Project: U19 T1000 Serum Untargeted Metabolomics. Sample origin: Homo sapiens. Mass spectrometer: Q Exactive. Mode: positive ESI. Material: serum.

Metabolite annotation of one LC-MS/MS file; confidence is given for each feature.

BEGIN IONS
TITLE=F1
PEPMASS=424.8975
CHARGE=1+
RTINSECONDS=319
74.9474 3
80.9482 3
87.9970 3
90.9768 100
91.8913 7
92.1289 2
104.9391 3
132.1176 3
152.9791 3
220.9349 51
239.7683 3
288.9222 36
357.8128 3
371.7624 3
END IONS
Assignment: Not annotated.

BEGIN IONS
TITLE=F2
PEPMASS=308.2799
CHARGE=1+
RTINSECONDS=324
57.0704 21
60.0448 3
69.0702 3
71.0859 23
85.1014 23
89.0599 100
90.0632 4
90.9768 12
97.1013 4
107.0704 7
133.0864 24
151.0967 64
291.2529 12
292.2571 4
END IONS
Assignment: Likely formula C16H34O4 ([M+NH4]+, ion C16H38NO4+). Likely class: Organooxygen compounds. (p = 0.98).
Chance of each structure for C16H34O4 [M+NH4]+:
- 2-[2-(2-decoxyethoxy)ethoxy]ethanol, CCCCCCCCCCOCCOCCOCCO: 0.49
- 2-[2-[2-(8-methylnonoxy)ethoxy]ethoxy]ethanol, CC(C)CCCCCCCOCCOCCOCCO: 0.14
- 2-[2-[2-(3-methylnonoxy)ethoxy]ethoxy]ethanol, CCCCCCC(C)CCOCCOCCOCCO: 0.06
- 2-[2-[2-(7-methylnonoxy)ethoxy]ethoxy]ethanol, CCC(C)CCCCCCOCCOCCOCCO: 0.04
- not listed: 0.27
Peak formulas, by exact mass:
- m/z 291.2529 C16H35O4+
- m/z 151.0967 C6H15O4+
- m/z 107.0704 C4H11O3+
- m/z 85.1014 C6H13+
- m/z 71.0859 C5H11+
- m/z 57.0704 C4H9+

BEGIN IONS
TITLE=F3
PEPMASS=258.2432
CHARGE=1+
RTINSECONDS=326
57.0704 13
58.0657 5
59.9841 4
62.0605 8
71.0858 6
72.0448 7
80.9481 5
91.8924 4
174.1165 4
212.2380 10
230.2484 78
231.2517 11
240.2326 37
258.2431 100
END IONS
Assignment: Likely formula C15H31NO2 ([M+H]+, ion C15H32NO2+). (p = 0.92).
Chance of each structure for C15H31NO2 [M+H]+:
- CCCCCCCCCCCCN(C=O)CCO (in silico): 0.20
- not listed: 0.80
Peak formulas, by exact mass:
- m/z 258.2431 precursor
- m/z 240.2326 C15H30NO+
- m/z 230.2484 C14H32NO+
- m/z 212.2380 C14H30N+
- m/z 72.0448 C3H6NO+
- m/z 71.0858 C5H11+
- m/z 62.0605 C2H8NO+
- m/z 58.0657 C3H8N+
- m/z 57.0704 C4H9+

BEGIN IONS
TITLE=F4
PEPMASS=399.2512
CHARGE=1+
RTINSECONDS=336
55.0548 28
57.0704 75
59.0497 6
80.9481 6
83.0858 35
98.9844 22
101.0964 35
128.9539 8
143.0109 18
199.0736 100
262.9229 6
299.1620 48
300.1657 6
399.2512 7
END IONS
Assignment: C18H39O7P, seen as [M+H]+; assigned to Tri(butoxyethyl)phosphate, CCCCOCCOP(=O)(OCCOCCCC)OCCOCCCC. (p = 0.96).
Chance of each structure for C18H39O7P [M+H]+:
- Tri(butoxyethyl)phosphate, CCCCOCCOP(=O)(OCCOCCCC)OCCOCCCC: 0.96
- not listed: 0.04
Peak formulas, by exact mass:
- m/z 399.2512 precursor
- m/z 299.1620 C12H28O6P+ (piece *OP(=O)(OCCOCCCC)OCCOCCCC)
- m/z 199.0736 C6H16O5P+
- m/z 143.0109 C2H8O5P+
- m/z 101.0964 C6H13O+ (piece *CCOCCCC)
- m/z 98.9844 H4O4P+
- m/z 83.0858 C6H11+
- m/z 59.0497 C3H7O+
- m/z 57.0704 C4H9+ (piece *CCCC)
- m/z 55.0548 C4H7+

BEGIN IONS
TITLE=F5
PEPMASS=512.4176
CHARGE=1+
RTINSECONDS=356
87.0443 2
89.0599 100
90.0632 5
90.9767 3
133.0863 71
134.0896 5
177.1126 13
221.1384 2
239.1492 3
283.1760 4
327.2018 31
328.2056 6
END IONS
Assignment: Likely formula C26H54O8 ([M+NH4]+, ion C26H58NO8+). (p = 0.96).
Chance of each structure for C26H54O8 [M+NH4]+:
- Dodecylheptaglycol, CCCCCCCCCCCCOCCOCCOCCOCCOCCOCCOCCO: 0.30
- CCCCCCCCCCC(C)OCCOCCOCCOCCOCCOCCOCCO (in silico): 0.05
- not listed: 0.65
Peak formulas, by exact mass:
- m/z 327.2018 C14H31O8+
- m/z 283.1760 C12H27O7+
- m/z 177.1126 C8H17O4+
- m/z 133.0863 C6H13O3+
- m/z 89.0599 C4H9O2+

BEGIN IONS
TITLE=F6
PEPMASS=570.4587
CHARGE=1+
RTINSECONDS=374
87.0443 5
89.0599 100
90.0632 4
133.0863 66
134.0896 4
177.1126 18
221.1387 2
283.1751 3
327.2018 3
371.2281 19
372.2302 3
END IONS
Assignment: Likely formula C29H60O9 ([M+NH4]+, ion C29H64NO9+). (p = 0.96).
Chance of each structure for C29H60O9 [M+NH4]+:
- CCCCCCCCCCCC(C)OCCOCCOCCOCCOCCOCCOCCOCCO: 0.26
- CCCCCCCCCCCCCOCCOCCOCCOCCOCCOCCOCCOCCO: 0.14
- CCCCCCCCCCC(CC)OCCOCCOCCOCCOCCOCCOCCOCCO (in silico): 0.04
- CCCCCCC(CCCCCC)OCCOCCOCCOCCOCCOCCOCCOCCO (in silico): 0.03
- not listed: 0.53
Peak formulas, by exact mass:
- m/z 371.2281 C16H35O9+
- m/z 177.1126 C8H17O4+
- m/z 133.0863 C6H13O3+
- m/z 89.0599 C4H9O2+
- m/z 87.0443 C4H7O2+

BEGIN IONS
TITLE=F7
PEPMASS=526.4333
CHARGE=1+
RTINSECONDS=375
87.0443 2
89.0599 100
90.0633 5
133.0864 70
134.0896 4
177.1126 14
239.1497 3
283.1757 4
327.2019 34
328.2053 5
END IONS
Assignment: Likely formula C27H56O8 ([M+NH4]+, ion C27H60NO8+). (p = 0.99).
Chance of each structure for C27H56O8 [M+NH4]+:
- CCCCCCCCCCCCCOCCOCCOCCOCCOCCOCCOCCO: 0.19
- CCCCCCCCCCCC(C)OCCOCCOCCOCCOCCOCCOCCO (in silico): 0.10
- not listed: 0.71
Peak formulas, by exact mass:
- m/z 327.2019 C14H31O8+

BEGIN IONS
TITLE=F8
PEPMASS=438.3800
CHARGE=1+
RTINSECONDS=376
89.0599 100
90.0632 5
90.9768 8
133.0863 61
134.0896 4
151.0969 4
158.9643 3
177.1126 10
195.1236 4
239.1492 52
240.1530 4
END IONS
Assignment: Likely formula C23H48O6 ([M+NH4]+, ion C23H52NO6+). Likely class: Organooxygen compounds. (p = 0.90).
Chance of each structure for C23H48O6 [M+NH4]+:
- 2-[2-[2-[2-(2-tridecoxyethoxy)ethoxy]ethoxy]ethoxy]ethanol, CCCCCCCCCCCCCOCCOCCOCCOCCOCCO: 0.13
- CCCCCCCCCCCC(C)OCCOCCOCCOCCOCCO (in silico): 0.08
- CCCCCCCC(CCCCC)OCCOCCOCCOCCOCCO: 0.03
- not listed: 0.76
Peak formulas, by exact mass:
- m/z 239.1492 C10H23O6+

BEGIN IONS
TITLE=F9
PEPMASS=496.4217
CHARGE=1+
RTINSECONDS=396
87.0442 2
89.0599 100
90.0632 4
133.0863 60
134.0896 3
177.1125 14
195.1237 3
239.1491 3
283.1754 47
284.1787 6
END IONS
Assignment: Likely formula C26H54O7 ([M+NH4]+, ion C26H58NO7+). (p = 0.92).
Chance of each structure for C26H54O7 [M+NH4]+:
- 3,6,9,12,15,18-Hexaoxadotriacontan-1-ol, CCCCCCCCCCCCCCOCCOCCOCCOCCOCCOCCO: 0.30
- CCCCCCCCCCCCC(C)OCCOCCOCCOCCOCCOCCO (in silico): 0.07
- not listed: 0.63
Peak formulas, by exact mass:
- m/z 283.1754 C12H27O7+

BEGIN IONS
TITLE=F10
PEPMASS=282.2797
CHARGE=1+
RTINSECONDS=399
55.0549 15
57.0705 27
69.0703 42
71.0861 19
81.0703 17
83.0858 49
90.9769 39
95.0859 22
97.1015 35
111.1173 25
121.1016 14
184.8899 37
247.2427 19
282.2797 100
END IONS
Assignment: The ion is C18H36NO+. (p = 0.99).
Peak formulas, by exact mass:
- m/z 282.2797 precursor
- m/z 247.2427 C18H31+
- m/z 121.1016 C9H13+
- m/z 111.1173 C8H15+
- m/z 97.1015 C7H13+
- m/z 95.0859 C7H11+
- m/z 83.0858 C6H11+
- m/z 81.0703 C6H9+
- m/z 71.0861 C5H11+
- m/z 69.0703 C5H9+
- m/z 57.0705 C4H9+
- m/z 55.0549 C4H7+

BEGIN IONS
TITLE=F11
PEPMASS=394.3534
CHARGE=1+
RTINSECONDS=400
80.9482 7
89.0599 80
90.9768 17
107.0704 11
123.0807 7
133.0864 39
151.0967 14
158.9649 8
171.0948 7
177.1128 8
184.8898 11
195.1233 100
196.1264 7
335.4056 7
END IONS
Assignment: Likely formula C21H44O5 ([M+NH4]+, ion C21H48NO5+). Likely class: Organooxygen compounds. (p = 0.95).
Chance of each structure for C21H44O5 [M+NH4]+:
- 2-[2-[2-(2-tridecoxyethoxy)ethoxy]ethoxy]ethanol, CCCCCCCCCCCCCOCCOCCOCCOCCO: 0.13
- 2-[2-[2-(2-tridecan-7-yloxyethoxy)ethoxy]ethoxy]ethanol, CCCCCCC(CCCCCC)OCCOCCOCCOCCO: 0.06
- CCCCCCCCCCCC(C)OCCOCCOCCOCCO (in silico): 0.04
- not listed: 0.77
Peak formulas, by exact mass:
- m/z 195.1233 C8H19O5+
- m/z 151.0967 C6H15O4+
- m/z 123.0807 C8H11O+
- m/z 107.0704 C4H11O3+

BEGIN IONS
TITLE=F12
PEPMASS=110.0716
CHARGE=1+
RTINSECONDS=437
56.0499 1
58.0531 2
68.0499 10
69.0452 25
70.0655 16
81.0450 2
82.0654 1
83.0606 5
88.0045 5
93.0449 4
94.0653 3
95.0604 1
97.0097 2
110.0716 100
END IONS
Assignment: The ion is C5H8N3+. (p = 1.00).
Peak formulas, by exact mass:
- m/z 110.0716 precursor
- m/z 93.0449 C5H5N2+
- m/z 83.0606 C4H7N2+
- m/z 81.0450 C4H5N2+
- m/z 70.0655 C4H8N+
- m/z 69.0452 C3H5N2+
- m/z 68.0499 C4H6N+
- m/z 56.0499 C3H6N+

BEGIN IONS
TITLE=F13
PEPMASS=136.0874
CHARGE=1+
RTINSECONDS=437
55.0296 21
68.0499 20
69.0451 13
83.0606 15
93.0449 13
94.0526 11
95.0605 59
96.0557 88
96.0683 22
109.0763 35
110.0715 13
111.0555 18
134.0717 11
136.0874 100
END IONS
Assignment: The ion is C7H10N3+. (p = 0.94).
Peak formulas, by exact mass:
- m/z 136.0874 precursor
- m/z 110.0715 C5H8N3+
- m/z 109.0763 C6H9N2+
- m/z 96.0557 C4H6N3+
- m/z 95.0605 C5H7N2+
- m/z 94.0526 C5H6N2+•
- m/z 93.0449 C5H5N2+
- m/z 83.0606 C4H7N2+
- m/z 69.0451 C3H5N2+
- m/z 68.0499 C4H6N+
- m/z 55.0296 C2H3N2+

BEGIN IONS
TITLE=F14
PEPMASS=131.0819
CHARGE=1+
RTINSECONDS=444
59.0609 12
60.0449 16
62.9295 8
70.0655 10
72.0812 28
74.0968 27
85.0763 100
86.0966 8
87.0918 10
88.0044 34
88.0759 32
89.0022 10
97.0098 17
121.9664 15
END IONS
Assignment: Likely formula C5H10N2O2 ([M+H]+, ion C5H11N2O2+). (p = 0.95).
Peak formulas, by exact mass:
- m/z 88.0759 C4H10NO+
- m/z 87.0918 C4H11N2+
- m/z 85.0763 C4H9N2+
- m/z 72.0812 C4H10N+
- m/z 70.0655 C4H8N+
- m/z 60.0449 C2H6NO+
- m/z 59.0609 C2H7N2+

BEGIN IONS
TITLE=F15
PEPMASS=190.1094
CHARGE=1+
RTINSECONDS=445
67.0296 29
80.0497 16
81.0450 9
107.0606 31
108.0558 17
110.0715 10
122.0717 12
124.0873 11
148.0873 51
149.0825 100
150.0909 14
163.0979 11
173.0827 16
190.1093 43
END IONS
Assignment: The ion is C9H12N5+. (p = 0.99).
Peak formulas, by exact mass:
- m/z 190.1093 precursor
- m/z 173.0827 C9H9N4+
- m/z 163.0979 C8H11N4+
- m/z 150.0909 C7H10N4+•
- m/z 149.0825 C7H9N4+
- m/z 148.0873 C8H10N3+
- m/z 124.0873 C6H10N3+
- m/z 122.0717 C6H8N3+
- m/z 110.0715 C5H8N3+
- m/z 108.0558 C5H6N3+
- m/z 107.0606 C6H7N2+
- m/z 81.0450 C4H5N2+
- m/z 80.0497 C5H6N+
- m/z 67.0296 C3H3N2+

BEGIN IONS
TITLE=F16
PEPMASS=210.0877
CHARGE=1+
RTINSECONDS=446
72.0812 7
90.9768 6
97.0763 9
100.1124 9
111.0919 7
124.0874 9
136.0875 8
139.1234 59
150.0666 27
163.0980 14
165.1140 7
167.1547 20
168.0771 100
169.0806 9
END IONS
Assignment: The ion is C9H12N3O3+. (p = 0.99).
Peak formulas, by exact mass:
- m/z 168.0771 C7H10N3O2+
- m/z 150.0666 C7H8N3O+
- m/z 136.0875 C7H10N3+
- m/z 124.0874 C6H10N3+
- m/z 111.0919 C6H11N2+
- m/z 97.0763 C5H9N2+

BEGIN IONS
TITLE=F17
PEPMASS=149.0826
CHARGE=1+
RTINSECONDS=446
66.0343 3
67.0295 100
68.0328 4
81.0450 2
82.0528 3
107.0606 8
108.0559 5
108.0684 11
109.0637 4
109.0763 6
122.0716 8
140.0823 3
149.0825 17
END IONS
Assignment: The ion is C7H9N4+. (p = 1.00).
Peak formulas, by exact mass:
- m/z 149.0825 precursor
- m/z 122.0716 C6H8N3+
- m/z 109.0763 C6H9N2+
- m/z 108.0684 C6H8N2+•
- m/z 108.0559 C5H6N3+
- m/z 107.0606 C6H7N2+
- m/z 67.0295 C3H3N2+

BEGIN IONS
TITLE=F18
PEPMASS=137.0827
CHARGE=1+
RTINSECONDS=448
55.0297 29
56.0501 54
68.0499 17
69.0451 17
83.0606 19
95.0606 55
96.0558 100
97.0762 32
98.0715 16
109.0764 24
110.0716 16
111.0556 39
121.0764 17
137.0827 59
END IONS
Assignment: The ion is C6H9N4+. (p = 0.96).
Peak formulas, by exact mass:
- m/z 137.0827 precursor
- m/z 110.0716 C5H8N3+
- m/z 98.0715 C4H8N3+
- m/z 97.0762 C5H9N2+
- m/z 96.0558 C4H6N3+
- m/z 95.0606 C5H7N2+
- m/z 83.0606 C4H7N2+
- m/z 69.0451 C3H5N2+
- m/z 68.0499 C4H6N+
- m/z 56.0501 C3H6N+
- m/z 55.0297 C2H3N2+

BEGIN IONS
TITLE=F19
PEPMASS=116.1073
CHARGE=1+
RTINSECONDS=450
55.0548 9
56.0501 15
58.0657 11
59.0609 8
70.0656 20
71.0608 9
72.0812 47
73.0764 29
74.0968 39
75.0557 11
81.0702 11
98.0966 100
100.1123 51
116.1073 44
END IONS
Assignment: The ion is C6H14NO+. (p = 1.00).
Peak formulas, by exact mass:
- m/z 116.1073 precursor
- m/z 98.0966 C6H12N+
- m/z 81.0702 C6H9+
- m/z 74.0968 C4H12N+
- m/z 72.0812 C4H10N+
- m/z 70.0656 C4H8N+
- m/z 58.0657 C3H8N+
- m/z 56.0501 C3H6N+
- m/z 55.0548 C4H7+

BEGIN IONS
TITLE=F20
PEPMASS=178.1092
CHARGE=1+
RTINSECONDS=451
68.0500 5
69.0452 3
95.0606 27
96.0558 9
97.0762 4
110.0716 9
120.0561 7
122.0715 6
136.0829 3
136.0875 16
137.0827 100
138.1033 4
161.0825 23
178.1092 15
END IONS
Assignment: The ion is C8H12N5+. (p = 1.00).
Peak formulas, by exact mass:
- m/z 178.1092 precursor
- m/z 161.0825 C8H9N4+
- m/z 137.0827 C6H9N4+
- m/z 136.0875 C7H10N3+
- m/z 122.0715 C6H8N3+
- m/z 120.0561 C6H6N3+
- m/z 110.0716 C5H8N3+
- m/z 97.0762 C5H9N2+
- m/z 96.0558 C4H6N3+
- m/z 95.0606 C5H7N2+
- m/z 68.0500 C4H6N+

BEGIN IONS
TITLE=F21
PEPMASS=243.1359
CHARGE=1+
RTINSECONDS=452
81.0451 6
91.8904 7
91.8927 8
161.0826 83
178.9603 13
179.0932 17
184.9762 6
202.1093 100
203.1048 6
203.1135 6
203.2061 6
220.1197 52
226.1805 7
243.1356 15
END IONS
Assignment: The ion is C12H15N6+. Another ion of the same compound would help confirm this. (p = 0.96).
Peak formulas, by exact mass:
- m/z 243.1356 precursor
- m/z 203.1048 C9H11N6+
- m/z 202.1093 C10H12N5+
- m/z 161.0826 C8H9N4+
- m/z 81.0451 C4H5N2+

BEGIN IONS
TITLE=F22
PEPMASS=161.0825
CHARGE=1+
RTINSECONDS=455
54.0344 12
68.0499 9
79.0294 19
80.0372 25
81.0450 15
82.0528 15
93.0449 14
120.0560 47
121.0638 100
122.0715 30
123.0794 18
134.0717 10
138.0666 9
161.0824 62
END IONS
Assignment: The ion is C8H9N4+. (p = 1.00).
Peak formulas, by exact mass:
- m/z 161.0824 precursor
- m/z 134.0717 C7H8N3+
- m/z 122.0715 C6H8N3+
- m/z 121.0638 C6H7N3+•
- m/z 120.0560 C6H6N3+
- m/z 93.0449 C5H5N2+
- m/z 81.0450 C4H5N2+
- m/z 80.0372 C4H4N2+•
- m/z 79.0294 C4H3N2+
- m/z 68.0499 C4H6N+
- m/z 54.0344 C3H4N+

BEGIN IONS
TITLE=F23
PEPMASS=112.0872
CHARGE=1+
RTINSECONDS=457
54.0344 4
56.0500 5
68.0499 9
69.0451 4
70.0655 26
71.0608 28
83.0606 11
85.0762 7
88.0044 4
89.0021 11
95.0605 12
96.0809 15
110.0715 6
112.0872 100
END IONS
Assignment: The ion is C5H10N3+. (p = 1.00).
Peak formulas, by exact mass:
- m/z 112.0872 precursor
- m/z 95.0605 C5H7N2+
- m/z 85.0762 C4H9N2+
- m/z 83.0606 C4H7N2+
- m/z 71.0608 C3H7N2+
- m/z 70.0655 C4H8N+
- m/z 69.0451 C3H5N2+
- m/z 68.0499 C4H6N+
- m/z 56.0500 C3H6N+
- m/z 54.0344 C3H4N+

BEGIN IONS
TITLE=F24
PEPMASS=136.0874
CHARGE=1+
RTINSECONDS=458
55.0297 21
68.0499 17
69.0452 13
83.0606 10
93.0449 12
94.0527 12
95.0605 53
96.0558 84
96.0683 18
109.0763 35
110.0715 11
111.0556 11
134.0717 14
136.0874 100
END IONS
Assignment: The ion is C7H10N3+. (p = 0.94).
Peak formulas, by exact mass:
- m/z 136.0874 precursor
- m/z 110.0715 C5H8N3+
- m/z 109.0763 C6H9N2+
- m/z 96.0558 C4H6N3+
- m/z 95.0605 C5H7N2+
- m/z 94.0527 C5H6N2+•
- m/z 93.0449 C5H5N2+
- m/z 83.0606 C4H7N2+
- m/z 69.0452 C3H5N2+
- m/z 68.0499 C4H6N+
- m/z 55.0297 C2H3N2+

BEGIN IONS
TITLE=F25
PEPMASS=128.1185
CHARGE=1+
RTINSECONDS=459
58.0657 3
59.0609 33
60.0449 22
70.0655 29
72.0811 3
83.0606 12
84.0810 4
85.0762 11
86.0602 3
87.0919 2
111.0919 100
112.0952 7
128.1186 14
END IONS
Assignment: The ion is C6H14N3+. (p = 1.00).
Chance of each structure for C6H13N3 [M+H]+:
- 2-(2-methyl-4,5-dihydroimidazol-1-yl)ethanamine, CC1=NCCN1CCN: 0.10
- not listed: 0.90
Peak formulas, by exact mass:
- m/z 128.1186 precursor
- m/z 111.0919 C6H11N2+
- m/z 85.0762 C4H9N2+
- m/z 84.0810 C5H10N+
- m/z 83.0606 C4H7N2+
- m/z 70.0655 C4H8N+
- m/z 59.0609 C2H7N2+

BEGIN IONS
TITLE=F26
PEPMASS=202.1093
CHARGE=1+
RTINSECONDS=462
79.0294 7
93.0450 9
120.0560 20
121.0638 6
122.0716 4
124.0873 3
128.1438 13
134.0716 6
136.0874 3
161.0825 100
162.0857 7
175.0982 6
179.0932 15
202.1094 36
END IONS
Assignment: The ion is C10H12N5+. (p = 0.99).
Peak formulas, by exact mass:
- m/z 202.1094 precursor
- m/z 175.0982 C9H11N4+
- m/z 161.0825 C8H9N4+
- m/z 134.0716 C7H8N3+
- m/z 122.0716 C6H8N3+
- m/z 120.0560 C6H6N3+
- m/z 93.0450 C5H5N2+
- m/z 79.0294 C4H3N2+

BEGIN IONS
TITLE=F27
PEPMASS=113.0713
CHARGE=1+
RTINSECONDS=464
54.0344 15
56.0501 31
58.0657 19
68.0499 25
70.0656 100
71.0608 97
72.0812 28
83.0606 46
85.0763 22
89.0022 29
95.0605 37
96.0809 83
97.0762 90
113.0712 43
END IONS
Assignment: The ion is C5H9N2O+. (p = 1.00).
Peak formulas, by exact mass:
- m/z 113.0712 precursor
- m/z 95.0605 C5H7N2+
- m/z 85.0763 C4H9N2+
- m/z 83.0606 C4H7N2+
- m/z 71.0608 C3H7N2+
- m/z 70.0656 C4H8N+
- m/z 68.0499 C4H6N+
- m/z 58.0657 C3H8N+
- m/z 56.0501 C3H6N+
- m/z 54.0344 C3H4N+

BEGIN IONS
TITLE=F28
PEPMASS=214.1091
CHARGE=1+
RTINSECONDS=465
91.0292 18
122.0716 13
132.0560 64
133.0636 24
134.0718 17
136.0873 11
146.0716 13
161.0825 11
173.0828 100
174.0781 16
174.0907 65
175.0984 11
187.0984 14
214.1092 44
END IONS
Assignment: The ion is C11H12N5+. (p = 0.96).
Peak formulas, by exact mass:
- m/z 214.1092 precursor
- m/z 187.0984 C10H11N4+
- m/z 175.0984 C9H11N4+
- m/z 174.0907 C9H10N4+•
- m/z 174.0781 C8H8N5+
- m/z 173.0828 C9H9N4+
- m/z 161.0825 C8H9N4+
- m/z 146.0716 C8H8N3+
- m/z 136.0873 C7H10N3+
- m/z 134.0718 C7H8N3+
- m/z 133.0636 C7H7N3+•
- m/z 132.0560 C7H6N3+
- m/z 122.0716 C6H8N3+
- m/z 91.0292 C5H3N2+

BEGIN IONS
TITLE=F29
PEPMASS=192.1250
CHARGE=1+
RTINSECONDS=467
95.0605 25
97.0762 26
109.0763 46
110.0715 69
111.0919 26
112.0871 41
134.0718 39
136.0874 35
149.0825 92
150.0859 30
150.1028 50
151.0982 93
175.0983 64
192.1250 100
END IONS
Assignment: The ion is C9H14N5+. (p = 0.98).
Peak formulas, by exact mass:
- m/z 192.1250 precursor
- m/z 175.0983 C9H11N4+
- m/z 151.0982 C7H11N4+
- m/z 150.1028 C8H12N3+
- m/z 149.0825 C7H9N4+
- m/z 136.0874 C7H10N3+
- m/z 134.0718 C7H8N3+
- m/z 112.0871 C5H10N3+
- m/z 111.0919 C6H11N2+
- m/z 110.0715 C5H8N3+
- m/z 109.0763 C6H9N2+
- m/z 97.0762 C5H9N2+
- m/z 95.0605 C5H7N2+

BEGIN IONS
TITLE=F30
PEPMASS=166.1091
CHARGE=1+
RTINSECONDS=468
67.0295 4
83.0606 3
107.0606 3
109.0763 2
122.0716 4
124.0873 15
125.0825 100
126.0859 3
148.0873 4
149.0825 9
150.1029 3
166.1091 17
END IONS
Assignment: The ion is C7H12N5+. (p = 1.00).
Peak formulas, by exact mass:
- m/z 166.1091 precursor
- m/z 149.0825 C7H9N4+
- m/z 125.0825 C5H9N4+
- m/z 124.0873 C6H10N3+
- m/z 67.0295 C3H3N2+
